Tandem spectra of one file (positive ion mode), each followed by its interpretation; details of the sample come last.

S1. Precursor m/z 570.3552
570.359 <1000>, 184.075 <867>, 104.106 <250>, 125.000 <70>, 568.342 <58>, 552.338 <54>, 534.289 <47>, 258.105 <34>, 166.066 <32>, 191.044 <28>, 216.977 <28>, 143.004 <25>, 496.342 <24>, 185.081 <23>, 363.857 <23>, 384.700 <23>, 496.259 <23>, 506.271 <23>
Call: Level 3: LPC 22:5 | C30H52NO7P | [M+H]+. Elutes at 4.1 min.
Peaks:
104.106: C5H14NO+
125.000: C2H6O4P+
570.359: C30H53NO7P+ precursor

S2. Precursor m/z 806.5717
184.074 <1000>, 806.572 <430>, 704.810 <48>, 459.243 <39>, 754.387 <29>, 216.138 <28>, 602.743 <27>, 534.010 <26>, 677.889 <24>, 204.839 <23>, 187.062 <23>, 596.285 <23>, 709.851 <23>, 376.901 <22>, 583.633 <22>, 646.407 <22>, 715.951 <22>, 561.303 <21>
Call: phosphatidylcholine; PC 38:6; C46H80NO8P; [M+H]+. Elutes at 4.4 min.
Peaks:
184.074: C5H15NO4P+
806.572: C46H81NO8P+ precursor

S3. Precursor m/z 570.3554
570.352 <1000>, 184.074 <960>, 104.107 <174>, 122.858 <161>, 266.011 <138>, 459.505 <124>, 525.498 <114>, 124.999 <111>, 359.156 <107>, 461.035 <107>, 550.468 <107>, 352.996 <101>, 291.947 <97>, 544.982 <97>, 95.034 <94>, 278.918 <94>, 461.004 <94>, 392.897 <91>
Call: Fragments are those of a lysophosphatidylcholine. Mass fits LPC 22:5, C30H52NO7P, as [M+H]+. Elutes at 4.3 min.
Peaks:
95.034: C2H7O4+
104.107: C5H14NO+
124.999: C2H6O4P+
184.074: C5H15NO4P+
570.352: C30H53NO7P+ precursor

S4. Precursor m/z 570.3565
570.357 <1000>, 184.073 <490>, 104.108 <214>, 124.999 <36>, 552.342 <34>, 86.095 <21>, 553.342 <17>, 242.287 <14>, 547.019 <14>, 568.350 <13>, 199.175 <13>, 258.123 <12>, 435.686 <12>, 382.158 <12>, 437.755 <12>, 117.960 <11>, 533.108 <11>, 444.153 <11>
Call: Fragments are those of a lysophosphatidylcholine. Mass fits LPC 22:5, C30H52NO7P, as [M+H]+. Elutes at 4.3 min.
Peaks:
86.095: C5H12N+
104.108: C5H14NO+
124.999: C2H6O4P+
184.073: C5H15NO4P+
552.342: C30H51NO6P+ (H2O lost)
570.357: C30H53NO7P+ precursor

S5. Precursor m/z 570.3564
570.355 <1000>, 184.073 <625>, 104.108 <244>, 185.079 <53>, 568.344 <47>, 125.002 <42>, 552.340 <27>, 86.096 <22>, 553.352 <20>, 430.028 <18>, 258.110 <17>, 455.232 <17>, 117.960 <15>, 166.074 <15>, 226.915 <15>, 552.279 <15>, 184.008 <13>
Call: Lipid: LPC 22:5 (C30H52NO7P, [M+H]+). Double-bond position and branching are not determined. Elutes at 4.1 min.
Peaks:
104.108: C5H14NO+
184.073: C5H15NO4P+
570.355: C30H53NO7P+ precursor

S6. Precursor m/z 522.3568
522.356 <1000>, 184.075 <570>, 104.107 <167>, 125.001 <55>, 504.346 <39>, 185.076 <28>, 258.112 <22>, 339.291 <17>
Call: [M+H]+ of LPC 18:1, C26H52NO7P (rule-based lipid annotation). Double-bond position and branching are not determined. Elutes at 4.4 min.
Peaks:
104.107: C5H14NO+
125.001: C2H6O4P+
504.346: C26H51NO6P+ (H2O lost)
522.356: C26H53NO7P+ precursor

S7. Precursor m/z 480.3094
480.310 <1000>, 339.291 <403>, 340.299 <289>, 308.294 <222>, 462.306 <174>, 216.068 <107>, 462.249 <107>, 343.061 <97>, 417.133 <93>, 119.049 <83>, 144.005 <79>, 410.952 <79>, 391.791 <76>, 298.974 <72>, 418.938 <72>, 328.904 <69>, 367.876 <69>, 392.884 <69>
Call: LPE 18:1, C23H46NO7P, [M+H]+; lysophosphatidylethanolamine by its class-specific fragments. The chain is known only by its carbons and double bonds. Elutes at 4.3 min.
Peaks:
119.049: C8H7O+
144.005: CH7NO5P+
308.294: C20H38NO+
339.291: C21H39O3+
480.310: C23H47NO7P+ precursor

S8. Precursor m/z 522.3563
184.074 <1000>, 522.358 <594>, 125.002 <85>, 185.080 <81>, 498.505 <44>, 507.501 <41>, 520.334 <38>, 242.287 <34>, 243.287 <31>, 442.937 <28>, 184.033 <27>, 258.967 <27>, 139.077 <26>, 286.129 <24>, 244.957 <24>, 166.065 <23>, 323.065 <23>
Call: Composition C26H53NO7P+; not identified further. Likely class: Glycerophospholipids. Elutes at 4.2 min.
Peaks:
184.074: C5H15NO4P+
522.358: C26H53NO7P+ precursor

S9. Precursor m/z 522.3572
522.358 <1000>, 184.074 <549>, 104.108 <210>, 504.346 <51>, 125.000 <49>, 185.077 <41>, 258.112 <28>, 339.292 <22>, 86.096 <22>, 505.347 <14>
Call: [M+H]+ of LPC 18:1, C26H52NO7P (rule-based lipid annotation). Elutes at 4.3 min.
Peaks:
104.108: C5H14NO+
125.000: C2H6O4P+
184.074: C5H15NO4P+
339.292: C21H39O3+
504.346: C26H51NO6P+ (H2O lost)
522.358: C26H53NO7P+ precursor

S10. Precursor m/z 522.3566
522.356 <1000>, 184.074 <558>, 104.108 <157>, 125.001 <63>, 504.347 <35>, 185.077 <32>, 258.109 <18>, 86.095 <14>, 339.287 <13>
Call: Lipid: LPC 18:1 (C26H52NO7P, [M+H]+). Elutes at 4.3 min.
Peaks:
104.108: C5H14NO+
125.001: C2H6O4P+
184.074: C5H15NO4P+
504.347: C26H51NO6P+ (H2O lost)
522.356: C26H53NO7P+ precursor

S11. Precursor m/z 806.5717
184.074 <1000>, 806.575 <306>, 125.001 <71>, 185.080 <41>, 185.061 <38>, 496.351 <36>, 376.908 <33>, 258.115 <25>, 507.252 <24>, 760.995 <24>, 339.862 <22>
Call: [M+H]+ of PC 38:6, C46H80NO8P (rule-based lipid annotation). Only the total of carbons and double bonds is known. Elutes at 4.6 min.
Peaks:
125.001: C2H6O4P+
184.074: C5H15NO4P+
806.575: C46H81NO8P+ precursor

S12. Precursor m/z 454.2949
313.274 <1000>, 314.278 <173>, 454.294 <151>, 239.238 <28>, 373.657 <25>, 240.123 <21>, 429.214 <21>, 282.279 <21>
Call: [M+H]+ of LPE 16:0, C21H44NO7P (rule-based lipid annotation). Branching and the place of the chain on the backbone are not determined. Elutes at 3.9 min.
Peaks:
313.274: C19H37O3+
454.294: C21H45NO7P+ precursor

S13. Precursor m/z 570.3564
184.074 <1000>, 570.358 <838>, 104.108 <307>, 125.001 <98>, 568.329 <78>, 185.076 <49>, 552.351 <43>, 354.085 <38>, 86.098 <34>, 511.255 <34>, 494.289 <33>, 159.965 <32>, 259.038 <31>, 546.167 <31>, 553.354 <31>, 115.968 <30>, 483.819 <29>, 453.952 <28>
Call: LPC 22:5, C30H52NO7P, [M+H]+; lysophosphatidylcholine by its class-specific fragments. Elutes at 4.3 min.
Peaks:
104.108: C5H14NO+
125.001: C2H6O4P+
184.074: C5H15NO4P+
570.358: C30H53NO7P+ precursor

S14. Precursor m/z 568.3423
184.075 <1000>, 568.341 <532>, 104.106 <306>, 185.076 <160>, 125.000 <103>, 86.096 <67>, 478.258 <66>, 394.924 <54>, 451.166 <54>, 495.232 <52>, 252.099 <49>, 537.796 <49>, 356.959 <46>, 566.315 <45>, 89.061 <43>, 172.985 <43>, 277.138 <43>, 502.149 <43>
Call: Lipid: LPC 22:6 (C30H50NO7P, [M+H]+). Elutes at 4.0 min.
Peaks:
86.096: C5H12N+
104.106: C5H14NO+
125.000: C2H6O4P+
172.985: C2H6O7P+
252.099: C9H19NO5P+
568.341: C30H51NO7P+ precursor

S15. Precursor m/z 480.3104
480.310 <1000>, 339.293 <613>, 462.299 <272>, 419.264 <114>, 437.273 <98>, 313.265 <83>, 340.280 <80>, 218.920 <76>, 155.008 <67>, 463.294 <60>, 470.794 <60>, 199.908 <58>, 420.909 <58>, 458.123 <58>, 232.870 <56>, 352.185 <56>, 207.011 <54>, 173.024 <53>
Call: [M+H]+ of LPE 18:1, C23H46NO7P (rule-based lipid annotation). Elutes at 4.3 min.
Peaks:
339.293: C21H39O3+
462.299: C23H45NO6P+ (H2O lost)
480.310: C23H47NO7P+ precursor

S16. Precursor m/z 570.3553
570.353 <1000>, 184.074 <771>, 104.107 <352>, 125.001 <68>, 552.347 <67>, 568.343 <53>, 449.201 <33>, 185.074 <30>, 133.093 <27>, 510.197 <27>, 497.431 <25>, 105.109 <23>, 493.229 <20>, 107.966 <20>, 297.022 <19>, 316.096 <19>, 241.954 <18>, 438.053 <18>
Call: [M+H]+ of LPC 22:5, C30H52NO7P (rule-based lipid annotation). Elutes at 4.0 min.
Peaks:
104.107: C5H14NO+
125.001: C2H6O4P+
184.074: C5H15NO4P+
552.347: C30H51NO6P+ (H2O lost)
570.353: C30H53NO7P+ precursor

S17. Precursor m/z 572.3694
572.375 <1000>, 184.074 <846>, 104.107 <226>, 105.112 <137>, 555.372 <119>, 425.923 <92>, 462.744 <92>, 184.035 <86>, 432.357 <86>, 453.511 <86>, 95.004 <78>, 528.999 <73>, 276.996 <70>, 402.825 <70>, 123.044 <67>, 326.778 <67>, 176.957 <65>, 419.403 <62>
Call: Level 3: LPC 22:4 | C30H54NO7P | [M+H]+. Elutes at 4.5 min.
Peaks:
104.107: C5H14NO+
123.044: C7H7O2+
184.074: C5H15NO4P+
572.375: C30H55NO7P+ precursor

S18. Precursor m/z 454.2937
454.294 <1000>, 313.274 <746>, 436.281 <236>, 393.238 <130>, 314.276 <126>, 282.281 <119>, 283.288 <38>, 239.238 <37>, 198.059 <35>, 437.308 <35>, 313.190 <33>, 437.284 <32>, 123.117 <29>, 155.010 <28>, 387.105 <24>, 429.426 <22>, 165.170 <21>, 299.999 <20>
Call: LPE 16:0, C21H44NO7P, [M+H]+; lysophosphatidylethanolamine by its class-specific fragments. Elutes at 4.0 min.
Peaks:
239.238: C16H31O+
282.281: C18H36NO+
313.274: C19H37O3+
393.238: C19H38O6P+ (C2H7NO lost)
436.281: C21H43NO6P+ (H2O lost)
454.294: C21H45NO7P+ precursor

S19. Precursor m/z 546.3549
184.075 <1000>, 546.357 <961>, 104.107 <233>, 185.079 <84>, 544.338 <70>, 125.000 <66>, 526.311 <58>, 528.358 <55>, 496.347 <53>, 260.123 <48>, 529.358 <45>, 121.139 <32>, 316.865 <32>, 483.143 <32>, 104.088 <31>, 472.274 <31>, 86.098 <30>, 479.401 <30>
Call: Fragments are those of a lysophosphatidylcholine. Mass fits LPC 20:3, C28H52NO7P, as [M+H]+. The chain is known only by its carbons and double bonds. Elutes at 4.2 min.
Peaks:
104.107: C5H14NO+
125.000: C2H6O4P+
546.357: C28H53NO7P+ precursor

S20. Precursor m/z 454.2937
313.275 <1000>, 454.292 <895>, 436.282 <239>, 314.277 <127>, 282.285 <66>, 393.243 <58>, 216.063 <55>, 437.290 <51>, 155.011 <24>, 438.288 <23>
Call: Level 3: LPE 16:0 | C21H44NO7P | [M+H]+. Elutes at 4.1 min.
Peaks:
216.063: C5H15NO6P+
313.275: C19H37O3+
393.243: C19H38O6P+ (C2H7NO lost)
436.282: C21H43NO6P+ (H2O lost)
454.292: C21H45NO7P+ precursor

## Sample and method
Source: Mus musculus
Instrument: Bruker impact HD (Q-TOF)
Time: embryonic day 17.5
Material: serum
Dataset: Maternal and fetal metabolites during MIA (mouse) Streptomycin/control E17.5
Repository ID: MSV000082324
